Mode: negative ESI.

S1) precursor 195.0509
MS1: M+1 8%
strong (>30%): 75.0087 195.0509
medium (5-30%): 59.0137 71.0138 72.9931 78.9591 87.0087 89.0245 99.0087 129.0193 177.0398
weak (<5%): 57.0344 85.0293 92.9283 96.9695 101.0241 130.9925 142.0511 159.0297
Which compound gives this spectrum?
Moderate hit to Gluconic acid, O=C(O)C(O)C(O)C(O)C(O)CO; C6H12O7 as [M-H]-. The formula is firmer than the structure. A positional isomer or stereoisomer could give the same spectrum. (Organic oxygen compounds / Organooxygen compounds). tR 8.8 min. Collision energy 57.
Fragment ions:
- 57.0344 = C3H5O-
- 59.0137 = C2H3O2-
- 71.0138 = C3H3O2-
- 72.9931 = C2HO3-
- 75.0087 = C2H3O3-
- 85.0293 = C4H5O2-
- 87.0087 = C3H3O3-
- 89.0245 = C3H5O3-
- 99.0087 = C4H3O3-
- 129.0193 = C5H5O4-
- 159.0297 = C6H7O5-
- 177.0398 = C6H9O6-
- 195.0509 = C6H11O7- (precursor)

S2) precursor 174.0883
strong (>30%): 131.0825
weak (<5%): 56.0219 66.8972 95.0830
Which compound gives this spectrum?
Likely formula C6H13N3O3 ([M-H]-, ion C6H12N3O3-). Likely class: Carboxylic acids and derivatives. Confidence 0.98. tR 8.8 min. Collision energy 57.
Fragment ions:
- 131.0825 = C5H11N2O2-
Chance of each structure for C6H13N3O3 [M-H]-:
- Citrulline, NC(=O)NCCCC(N)C(=O)O, p=0.32
- 5-amino-2-(carbamoylamino)pentanoic acid, NCCCC(NC(N)=O)C(=O)O, p=0.03
- none of these, p=0.65

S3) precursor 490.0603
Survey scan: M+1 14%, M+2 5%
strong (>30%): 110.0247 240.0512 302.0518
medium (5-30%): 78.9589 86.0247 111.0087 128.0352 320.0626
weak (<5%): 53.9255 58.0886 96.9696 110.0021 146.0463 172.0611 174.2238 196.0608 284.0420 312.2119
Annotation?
Best formula C14H22NO16P as [M-H]-; not identified further. tR 8.8 min. Collision energy 57.
Fragment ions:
- 78.9589 = O3P-
- 86.0247 = C3H4NO2-
- 110.0247 = C5H4NO2-
- 111.0087 = C5H3O3-
- 128.0352 = C5H6NO3-
- 240.0512 = C10H10NO6-
- 302.0518 = C11H12NO9-
- 320.0626 = C11H14NO10-

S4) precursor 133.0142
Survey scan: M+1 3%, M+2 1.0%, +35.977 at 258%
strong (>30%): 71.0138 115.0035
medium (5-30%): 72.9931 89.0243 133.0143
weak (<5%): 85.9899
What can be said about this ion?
The ion is C4H5O5-. Likely class: Hydroxy acids and derivatives. Confidence 1.00. tR 8.8 min. Collision energy 57.
Fragment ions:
- 71.0138 = C3H3O2-
- 72.9931 = C2HO3-
- 89.0243 = C3H5O3-
- 115.0035 = C4H3O4-
- 133.0143 = C4H5O5- (precursor)

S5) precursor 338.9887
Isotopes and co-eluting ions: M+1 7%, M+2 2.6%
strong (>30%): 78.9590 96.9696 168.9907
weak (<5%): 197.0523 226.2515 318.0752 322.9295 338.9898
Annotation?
The ion is C6H13O12P2-. Confidence 1.00. tR 8.8 min. Collision energy 57.
Fragment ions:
- 78.9590 = O3P-
- 96.9696 = H2O4P-
- 168.9907 = C3H6O6P-
- 338.9898 = C6H13O12P2- (precursor)

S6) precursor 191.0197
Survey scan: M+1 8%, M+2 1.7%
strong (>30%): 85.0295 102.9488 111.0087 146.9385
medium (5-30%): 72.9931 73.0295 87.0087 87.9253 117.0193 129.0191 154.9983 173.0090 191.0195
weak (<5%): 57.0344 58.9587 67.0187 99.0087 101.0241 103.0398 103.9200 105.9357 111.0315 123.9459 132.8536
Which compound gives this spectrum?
Likely formula C6H8O7 ([M-H]-, ion C6H7O7-). Likely class: Carboxylic acids and derivatives. Confidence 1.00. tR 8.8 min. Collision energy 57.
Fragment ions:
- 72.9931 = C2HO3-
- 73.0295 = C3H5O2-
- 85.0295 = C4H5O2-
- 87.0087 = C3H3O3-
- 111.0087 = C5H3O3-
- 117.0193 = C4H5O4-
- 129.0191 = C5H5O4-
- 173.0090 = C6H5O6-
- 191.0195 = C6H7O7- (precursor)
Chance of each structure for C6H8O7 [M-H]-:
- Citric acid, O=C(O)CC(O)(CC(=O)O)C(=O)O, p=0.28
- Isocitric acid, O=C(O)CC(C(=O)O)C(O)C(=O)O, p=0.14
- 2-(dioxiran-3-ylmethyl)-2-hydroxybutanedioic acid, O=C(O)CC(O)(CC1OO1)C(=O)O, p=0.03
- none of these, p=0.55

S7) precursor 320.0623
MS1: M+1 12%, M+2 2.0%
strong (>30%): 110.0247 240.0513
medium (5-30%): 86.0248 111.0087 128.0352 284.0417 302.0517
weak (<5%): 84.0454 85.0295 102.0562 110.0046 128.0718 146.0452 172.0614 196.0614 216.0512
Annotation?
Likely formula C11H15NO10 ([M-H]-, ion C11H14NO10-). Likely class: Carboxylic acids and derivatives. Confidence 1.00. tR 8.9 min. Collision energy 57.
Fragment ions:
- 86.0248 = C3H4NO2-
- 110.0247 = C5H4NO2-
- 111.0087 = C5H3O3-
- 128.0352 = C5H6NO3-
- 240.0513 = C10H10NO6-
- 284.0417 = C11H10NO8-
- 302.0517 = C11H12NO9-
Chance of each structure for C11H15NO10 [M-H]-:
- O=C(O)CCC(NC(=O)CC(O)(CC(=O)O)C(=O)O)C(=O)O, p=0.47
- O=C(O)CCC(NC(=O)C(O)(CC(=O)O)CC(=O)O)C(=O)O, p=0.30
- none of these, p=0.23

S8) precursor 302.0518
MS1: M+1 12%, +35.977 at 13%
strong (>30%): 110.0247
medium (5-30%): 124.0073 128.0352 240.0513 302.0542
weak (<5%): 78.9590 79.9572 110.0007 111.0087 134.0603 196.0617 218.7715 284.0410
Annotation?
The ion is C11H12NO9-. Likely class: Carboxylic acids and derivatives. Confidence 1.00. tR 8.9 min. Collision energy 57.
Fragment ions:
- 110.0247 = C5H4NO2-
- 128.0352 = C5H6NO3-
- 240.0513 = C10H10NO6-
- 302.0542 = C11H12NO9- (precursor)

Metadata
Organism: Homo sapiens; Rickettsia parkeri
Instrument: Thermo Q Exactive HF hybrid Orbitrap
Strain: A549
Material: A549 cells
Treatment: Rickettsia parkeri infection
Time: 4 days
Run details: genotype: Rickettsia parkeri & human
Dataset: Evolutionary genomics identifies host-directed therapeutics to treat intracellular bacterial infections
